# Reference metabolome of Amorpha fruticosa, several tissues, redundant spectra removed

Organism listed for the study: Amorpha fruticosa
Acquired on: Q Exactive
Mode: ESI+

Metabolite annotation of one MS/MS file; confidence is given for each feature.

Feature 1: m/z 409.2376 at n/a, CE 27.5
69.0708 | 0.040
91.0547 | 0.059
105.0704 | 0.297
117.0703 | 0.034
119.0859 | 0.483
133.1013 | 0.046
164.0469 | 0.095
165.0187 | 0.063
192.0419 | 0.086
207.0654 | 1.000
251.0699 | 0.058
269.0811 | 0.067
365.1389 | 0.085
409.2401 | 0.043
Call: Peaks explained: 269.0811 C16H13O4+, 207.0654 C11H11O4+, 165.0187 C8H5O4+, 119.0859 C9H11+, 105.0704 C8H9+, 91.0547 C7H7+. Best ion formula, uncertain: C26H33O4+.

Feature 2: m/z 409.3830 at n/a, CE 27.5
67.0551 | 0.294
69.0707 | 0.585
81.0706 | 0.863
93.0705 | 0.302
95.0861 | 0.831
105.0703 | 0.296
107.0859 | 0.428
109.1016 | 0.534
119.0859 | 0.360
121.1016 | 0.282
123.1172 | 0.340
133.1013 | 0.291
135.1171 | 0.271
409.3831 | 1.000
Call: Fragment formulas: 95.0861 C7H11+, 81.0706 C6H9+, 69.0707 C5H9+. Composition C30H49+; not identified further.

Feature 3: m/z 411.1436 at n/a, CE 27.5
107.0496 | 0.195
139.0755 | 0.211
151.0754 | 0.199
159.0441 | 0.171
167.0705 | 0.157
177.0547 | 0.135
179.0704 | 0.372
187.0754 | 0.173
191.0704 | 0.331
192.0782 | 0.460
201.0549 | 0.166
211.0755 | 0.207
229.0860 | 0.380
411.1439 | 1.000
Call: Likely formula C23H22O7 ([M+H]+, ion C23H23O7+). Class: Isoflavonoids.
Chance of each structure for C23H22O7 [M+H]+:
Amorphigenin, C=C(CO)C1Cc2c(ccc3c2OC2COc4cc(OC)c(OC)cc4C2C3=O)O1, p=17%
COc1cc2c(cc1OC)C1C(=O)c3ccc4c(c3OC1CO2)C=CC(C)(CO)O4, p=3%
something else, p=80%

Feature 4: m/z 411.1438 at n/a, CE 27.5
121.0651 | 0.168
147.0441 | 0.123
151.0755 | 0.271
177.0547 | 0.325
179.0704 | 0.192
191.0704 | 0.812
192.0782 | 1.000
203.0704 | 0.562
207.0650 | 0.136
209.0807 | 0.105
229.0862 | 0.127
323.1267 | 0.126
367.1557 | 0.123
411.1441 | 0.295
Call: Peaks explained: 203.0704 C12H11O3+, 191.0704 C11H11O3+, 179.0704 C10H11O3+, 177.0547 C10H9O3+, 151.0755 C9H11O2+, 121.0651 C8H9O+. Likely formula C23H22O7 ([M+H]+, ion C23H23O7+).

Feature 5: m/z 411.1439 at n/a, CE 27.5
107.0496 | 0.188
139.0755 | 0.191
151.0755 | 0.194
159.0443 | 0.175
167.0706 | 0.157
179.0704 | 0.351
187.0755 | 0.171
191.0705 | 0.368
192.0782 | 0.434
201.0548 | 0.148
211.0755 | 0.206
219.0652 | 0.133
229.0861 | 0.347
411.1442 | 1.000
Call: Likely formula C23H22O7 ([M+H]+, ion C23H23O7+).
Chance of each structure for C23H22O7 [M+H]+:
alpha-Toxicarol, COc1cc2c(cc1OC)C1C(=O)c3c(O)cc4c(c3OC1CO2)C=CC(C)(C)O4, p=9%
Sumatrol, C=C(C)C1Cc2c(cc(O)c3c2OC2COc4cc(OC)c(OC)cc4C2C3=O)O1, p=6%
something else, p=85%

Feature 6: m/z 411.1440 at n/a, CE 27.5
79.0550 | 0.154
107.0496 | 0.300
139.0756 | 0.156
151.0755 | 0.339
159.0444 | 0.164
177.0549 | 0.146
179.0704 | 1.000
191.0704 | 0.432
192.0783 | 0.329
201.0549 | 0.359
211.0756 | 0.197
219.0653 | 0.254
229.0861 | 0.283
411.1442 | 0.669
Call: Likely formula C23H22O7 ([M+H]+, ion C23H23O7+). Class: Isoflavonoids.
Chance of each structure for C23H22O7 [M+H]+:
alpha-Toxicarol, COc1cc2c(cc1OC)C1C(=O)c3c(O)cc4c(c3OC1CO2)C=CC(C)(C)O4, p=9%
Sumatrol, C=C(C)C1Cc2c(cc(O)c3c2OC2COc4cc(OC)c(OC)cc4C2C3=O)O1, p=6%
something else, p=85%

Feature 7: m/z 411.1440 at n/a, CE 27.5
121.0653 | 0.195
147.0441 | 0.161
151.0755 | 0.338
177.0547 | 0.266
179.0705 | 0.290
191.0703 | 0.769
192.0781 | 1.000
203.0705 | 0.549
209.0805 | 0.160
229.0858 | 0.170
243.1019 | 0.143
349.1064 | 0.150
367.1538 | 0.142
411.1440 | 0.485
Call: Likely formula C23H22O7 ([M+H]+, ion C23H23O7+).

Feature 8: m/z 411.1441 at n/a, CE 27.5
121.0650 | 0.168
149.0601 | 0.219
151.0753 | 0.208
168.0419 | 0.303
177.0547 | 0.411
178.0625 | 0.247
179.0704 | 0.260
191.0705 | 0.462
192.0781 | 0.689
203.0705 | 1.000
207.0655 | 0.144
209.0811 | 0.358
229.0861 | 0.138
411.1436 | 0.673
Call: Fragment formulas: 209.0811 C11H13O4+, 203.0705 C12H11O3+, 191.0705 C11H11O3+, 179.0704 C10H11O3+, 177.0547 C10H9O3+, 149.0601 C9H9O2+. Likely formula C23H22O7 ([M+H]+, ion C23H23O7+).

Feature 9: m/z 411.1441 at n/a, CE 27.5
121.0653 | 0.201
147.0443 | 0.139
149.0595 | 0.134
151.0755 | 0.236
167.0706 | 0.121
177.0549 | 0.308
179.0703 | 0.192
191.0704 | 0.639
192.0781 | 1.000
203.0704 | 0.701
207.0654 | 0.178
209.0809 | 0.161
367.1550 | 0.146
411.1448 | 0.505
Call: Fragments: 203.0704 C12H11O3+, 191.0704 C11H11O3+, 177.0549 C10H9O3+, 151.0755 C9H11O2+. Likely formula C23H22O7 ([M+H]+, ion C23H23O7+).

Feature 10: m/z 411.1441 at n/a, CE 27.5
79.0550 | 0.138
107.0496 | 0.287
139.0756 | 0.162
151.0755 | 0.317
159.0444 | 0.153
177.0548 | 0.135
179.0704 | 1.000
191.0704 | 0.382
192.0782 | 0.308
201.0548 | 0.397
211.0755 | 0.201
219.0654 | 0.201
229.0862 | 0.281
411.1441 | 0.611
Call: Assigned ions: 201.0548 C12H9O3+, 191.0704 C11H11O3+, 179.0704 C10H11O3+, 151.0755 C9H11O2+. Likely formula C23H22O7 ([M+H]+, ion C23H23O7+).
Chance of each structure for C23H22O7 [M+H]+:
alpha-Toxicarol, COc1cc2c(cc1OC)C1C(=O)c3c(O)cc4c(c3OC1CO2)C=CC(C)(C)O4, p=9%
Sumatrol, C=C(C)C1Cc2c(cc(O)c3c2OC2COc4cc(OC)c(OC)cc4C2C3=O)O1, p=6%
something else, p=85%

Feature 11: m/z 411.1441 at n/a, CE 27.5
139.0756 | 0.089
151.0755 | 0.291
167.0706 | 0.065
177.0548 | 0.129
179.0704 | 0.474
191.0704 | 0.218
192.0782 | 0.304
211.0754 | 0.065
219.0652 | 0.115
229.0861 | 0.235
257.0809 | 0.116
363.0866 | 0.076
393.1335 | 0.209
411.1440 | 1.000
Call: Likely formula C23H22O7 ([M+H]+, ion C23H23O7+).
Chance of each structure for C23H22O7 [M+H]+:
alpha-Toxicarol, COc1cc2c(cc1OC)C1C(=O)c3c(O)cc4c(c3OC1CO2)C=CC(C)(C)O4, p=9%
Sumatrol, C=C(C)C1Cc2c(cc(O)c3c2OC2COc4cc(OC)c(OC)cc4C2C3=O)O1, p=6%
something else, p=85%

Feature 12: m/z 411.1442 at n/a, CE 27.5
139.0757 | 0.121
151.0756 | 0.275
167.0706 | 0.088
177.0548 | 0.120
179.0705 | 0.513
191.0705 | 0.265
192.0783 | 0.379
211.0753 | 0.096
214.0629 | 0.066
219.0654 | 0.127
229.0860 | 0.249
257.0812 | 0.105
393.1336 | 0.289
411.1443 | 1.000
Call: Likely formula C23H22O7 ([M+H]+, ion C23H23O7+). Class: Isoflavonoids.
Chance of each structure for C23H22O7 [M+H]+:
alpha-Toxicarol, COc1cc2c(cc1OC)C1C(=O)c3c(O)cc4c(c3OC1CO2)C=CC(C)(C)O4, p=9%
Sumatrol, C=C(C)C1Cc2c(cc(O)c3c2OC2COc4cc(OC)c(OC)cc4C2C3=O)O1, p=6%
something else, p=85%

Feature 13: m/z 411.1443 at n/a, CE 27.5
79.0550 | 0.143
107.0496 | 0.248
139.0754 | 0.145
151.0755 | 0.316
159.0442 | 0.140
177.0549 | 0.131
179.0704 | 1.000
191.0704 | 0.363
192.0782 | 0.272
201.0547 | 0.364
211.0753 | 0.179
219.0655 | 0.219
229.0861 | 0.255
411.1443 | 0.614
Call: Peaks explained: 229.0861 C14H13O3+, 201.0547 C12H9O3+, 191.0704 C11H11O3+, 179.0704 C10H11O3+, 151.0755 C9H11O2+, 107.0496 C7H7O+. Likely formula C23H22O7 ([M+H]+, ion C23H23O7+). Class: Isoflavonoids.
Chance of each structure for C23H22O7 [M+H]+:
alpha-Toxicarol, COc1cc2c(cc1OC)C1C(=O)c3c(O)cc4c(c3OC1CO2)C=CC(C)(C)O4, p=9%
Sumatrol, C=C(C)C1Cc2c(cc(O)c3c2OC2COc4cc(OC)c(OC)cc4C2C3=O)O1, p=6%
something else, p=85%

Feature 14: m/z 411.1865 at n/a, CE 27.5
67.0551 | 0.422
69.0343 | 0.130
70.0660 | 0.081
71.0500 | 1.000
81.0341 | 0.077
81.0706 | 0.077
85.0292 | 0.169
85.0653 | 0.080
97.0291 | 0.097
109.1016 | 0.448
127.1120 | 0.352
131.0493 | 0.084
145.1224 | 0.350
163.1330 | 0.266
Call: Likely formula C17H30O11 ([M+H]+, ion C17H31O11+).

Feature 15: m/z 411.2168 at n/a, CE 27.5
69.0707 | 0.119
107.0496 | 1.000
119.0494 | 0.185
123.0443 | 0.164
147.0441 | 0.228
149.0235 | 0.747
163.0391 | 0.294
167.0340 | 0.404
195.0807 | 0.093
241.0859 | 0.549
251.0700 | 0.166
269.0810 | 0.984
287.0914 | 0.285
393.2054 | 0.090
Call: Composition C25H31O5+; not identified further.

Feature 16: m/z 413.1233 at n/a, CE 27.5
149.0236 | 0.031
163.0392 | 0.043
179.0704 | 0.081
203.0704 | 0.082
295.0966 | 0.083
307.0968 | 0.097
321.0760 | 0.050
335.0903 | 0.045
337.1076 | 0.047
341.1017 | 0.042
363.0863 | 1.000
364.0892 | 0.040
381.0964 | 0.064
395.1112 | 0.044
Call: Composition C22H21O8+; not identified further.

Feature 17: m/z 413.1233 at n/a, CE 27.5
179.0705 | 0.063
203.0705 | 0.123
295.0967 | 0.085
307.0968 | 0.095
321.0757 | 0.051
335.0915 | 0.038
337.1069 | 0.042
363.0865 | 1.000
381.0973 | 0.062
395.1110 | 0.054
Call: Peaks explained: 363.0865 C21H15O6+, 307.0968 C19H15O4+, 295.0967 C18H15O4+, 203.0705 C12H11O3+. Composition C22H21O8+; not identified further.

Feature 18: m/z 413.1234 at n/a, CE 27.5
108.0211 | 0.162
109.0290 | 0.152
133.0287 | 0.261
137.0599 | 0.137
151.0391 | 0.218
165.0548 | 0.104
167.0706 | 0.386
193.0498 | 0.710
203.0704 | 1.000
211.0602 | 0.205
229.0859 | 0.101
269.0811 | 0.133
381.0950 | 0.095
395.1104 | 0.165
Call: Fragments: 203.0704 C12H11O3+, 193.0498 C10H9O4+, 167.0706 C9H11O3+, 133.0287 C8H5O2+. Composition C22H21O8+; not identified further.

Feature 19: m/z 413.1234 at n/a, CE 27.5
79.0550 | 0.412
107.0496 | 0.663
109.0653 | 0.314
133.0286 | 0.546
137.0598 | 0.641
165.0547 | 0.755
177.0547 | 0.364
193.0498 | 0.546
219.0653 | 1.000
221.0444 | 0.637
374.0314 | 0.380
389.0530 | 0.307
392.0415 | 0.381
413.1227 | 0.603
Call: Likely formula C22H20O8 ([M+H]+, ion C22H21O8+).

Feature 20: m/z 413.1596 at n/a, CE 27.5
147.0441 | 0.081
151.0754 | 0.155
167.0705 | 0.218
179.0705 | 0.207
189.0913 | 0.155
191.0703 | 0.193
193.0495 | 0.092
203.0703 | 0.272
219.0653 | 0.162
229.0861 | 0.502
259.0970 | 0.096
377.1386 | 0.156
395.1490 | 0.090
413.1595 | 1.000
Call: Fragments: 229.0861 C14H13O3+, 203.0703 C12H11O3+, 167.0705 C9H11O3+. Composition C23H25O7+; not identified further.

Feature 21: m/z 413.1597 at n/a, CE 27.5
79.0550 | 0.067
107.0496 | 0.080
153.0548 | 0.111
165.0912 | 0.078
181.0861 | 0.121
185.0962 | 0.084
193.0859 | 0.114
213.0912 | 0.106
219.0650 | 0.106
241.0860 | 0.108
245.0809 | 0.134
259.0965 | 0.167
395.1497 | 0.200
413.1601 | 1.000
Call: Composition C23H25O7+; not identified further.

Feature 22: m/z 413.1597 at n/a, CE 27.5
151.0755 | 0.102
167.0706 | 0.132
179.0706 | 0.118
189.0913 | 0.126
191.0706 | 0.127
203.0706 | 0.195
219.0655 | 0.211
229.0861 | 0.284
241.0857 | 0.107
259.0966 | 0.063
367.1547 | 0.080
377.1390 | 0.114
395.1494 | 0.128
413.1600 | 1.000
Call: Main product ions: 229.0861 C14H13O3+, 219.0655 C12H11O4+. Composition C23H25O7+; not identified further.

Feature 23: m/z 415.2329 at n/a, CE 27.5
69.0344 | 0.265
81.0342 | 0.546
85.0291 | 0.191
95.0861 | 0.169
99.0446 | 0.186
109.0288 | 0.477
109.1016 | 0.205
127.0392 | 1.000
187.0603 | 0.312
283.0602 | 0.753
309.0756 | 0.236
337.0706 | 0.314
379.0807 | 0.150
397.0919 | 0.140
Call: Composition C21H35O8+; not identified further.

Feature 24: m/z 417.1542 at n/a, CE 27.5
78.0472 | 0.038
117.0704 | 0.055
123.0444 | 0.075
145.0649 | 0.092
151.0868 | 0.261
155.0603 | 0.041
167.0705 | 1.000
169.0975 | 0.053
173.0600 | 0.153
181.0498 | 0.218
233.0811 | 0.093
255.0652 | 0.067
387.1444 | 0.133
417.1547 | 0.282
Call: Composition C22H25O8+; not identified further.
Chance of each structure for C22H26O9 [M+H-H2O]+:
Ciwujiatone, COc1cc(C(=O)C2COC(c3cc(OC)c(O)c(OC)c3)C2CO)cc(OC)c1O, p=34%
something else, p=66%

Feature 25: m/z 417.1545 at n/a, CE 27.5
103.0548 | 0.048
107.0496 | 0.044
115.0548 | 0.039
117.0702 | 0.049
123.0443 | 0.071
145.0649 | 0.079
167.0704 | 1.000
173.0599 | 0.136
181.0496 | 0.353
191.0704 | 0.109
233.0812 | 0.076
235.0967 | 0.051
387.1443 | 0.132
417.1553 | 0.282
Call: Peaks explained: 387.1443 C21H23O7+, 191.0704 C11H11O3+, 181.0496 C9H9O4+, 173.0599 C11H9O2+, 167.0704 C9H11O3+, 145.0649 C10H9O+. Composition C22H25O8+; not identified further.
Chance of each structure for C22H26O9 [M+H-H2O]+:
Ciwujiatone, COc1cc(C(=O)C2COC(c3cc(OC)c(O)c(OC)c3)C2CO)cc(OC)c1O, p=34%
something else, p=66%

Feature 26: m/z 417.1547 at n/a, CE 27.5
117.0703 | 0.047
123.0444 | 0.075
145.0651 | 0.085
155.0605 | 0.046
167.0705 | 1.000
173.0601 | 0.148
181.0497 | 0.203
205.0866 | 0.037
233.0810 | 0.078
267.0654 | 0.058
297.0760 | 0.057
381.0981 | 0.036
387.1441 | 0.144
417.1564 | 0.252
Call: Assigned ions: 181.0497 C9H9O4+, 167.0705 C9H11O3+. Composition C22H25O8+; not identified further.
Chance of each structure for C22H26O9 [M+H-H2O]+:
Ciwujiatone, COc1cc(C(=O)C2COC(c3cc(OC)c(O)c(OC)c3)C2CO)cc(OC)c1O, p=34%
something else, p=66%

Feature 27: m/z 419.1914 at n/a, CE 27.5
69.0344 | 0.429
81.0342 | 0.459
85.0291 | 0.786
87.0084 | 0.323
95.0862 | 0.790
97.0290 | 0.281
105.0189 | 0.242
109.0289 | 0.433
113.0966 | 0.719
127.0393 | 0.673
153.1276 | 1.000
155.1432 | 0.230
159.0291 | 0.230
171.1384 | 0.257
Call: Composition C19H31O10+; not identified further.

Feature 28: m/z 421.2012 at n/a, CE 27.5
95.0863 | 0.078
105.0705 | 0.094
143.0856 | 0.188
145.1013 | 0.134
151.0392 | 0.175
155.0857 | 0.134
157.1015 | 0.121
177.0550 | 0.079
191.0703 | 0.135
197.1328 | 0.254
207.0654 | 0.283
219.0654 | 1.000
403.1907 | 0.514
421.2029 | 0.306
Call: Fragments: 403.1907 C26H27O4+, 219.0654 C12H11O4+, 207.0654 C11H11O4+, 197.1328 C15H17+. Composition C26H29O5+; not identified further.

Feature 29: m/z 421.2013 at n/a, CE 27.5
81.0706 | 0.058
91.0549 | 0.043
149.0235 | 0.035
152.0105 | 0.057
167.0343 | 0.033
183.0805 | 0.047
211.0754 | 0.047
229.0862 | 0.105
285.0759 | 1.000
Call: Peaks explained: 285.0759 C16H13O5+, 229.0862 C14H13O3+. Composition C26H29O5+; not identified further.

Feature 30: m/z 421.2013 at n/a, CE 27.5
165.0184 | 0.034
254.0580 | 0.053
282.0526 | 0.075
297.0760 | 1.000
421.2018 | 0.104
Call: Composition C26H29O5+; not identified further.

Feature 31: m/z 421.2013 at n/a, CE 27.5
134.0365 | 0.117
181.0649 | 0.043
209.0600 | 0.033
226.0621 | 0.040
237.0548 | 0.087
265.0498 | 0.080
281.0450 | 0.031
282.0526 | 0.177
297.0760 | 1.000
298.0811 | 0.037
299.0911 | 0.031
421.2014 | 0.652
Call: Composition C26H29O5+; not identified further.

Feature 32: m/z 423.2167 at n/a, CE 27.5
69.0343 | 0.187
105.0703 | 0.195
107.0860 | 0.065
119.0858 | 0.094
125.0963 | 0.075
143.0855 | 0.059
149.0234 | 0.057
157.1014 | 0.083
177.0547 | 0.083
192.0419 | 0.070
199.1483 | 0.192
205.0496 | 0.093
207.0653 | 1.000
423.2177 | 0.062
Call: Peaks explained: 207.0653 C11H11O4+, 105.0703 C8H9+. Composition C26H31O5+; not identified further.

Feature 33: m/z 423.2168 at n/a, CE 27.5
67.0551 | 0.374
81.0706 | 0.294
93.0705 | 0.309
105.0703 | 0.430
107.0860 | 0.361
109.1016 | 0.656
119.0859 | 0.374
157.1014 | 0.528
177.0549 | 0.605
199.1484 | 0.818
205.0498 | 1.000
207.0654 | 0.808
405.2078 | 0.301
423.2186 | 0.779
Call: Main product ions: 207.0654 C11H11O4+, 205.0498 C11H9O4+, 199.1484 C15H19+, 109.1016 C8H13+. Composition C26H31O5+; not identified further.
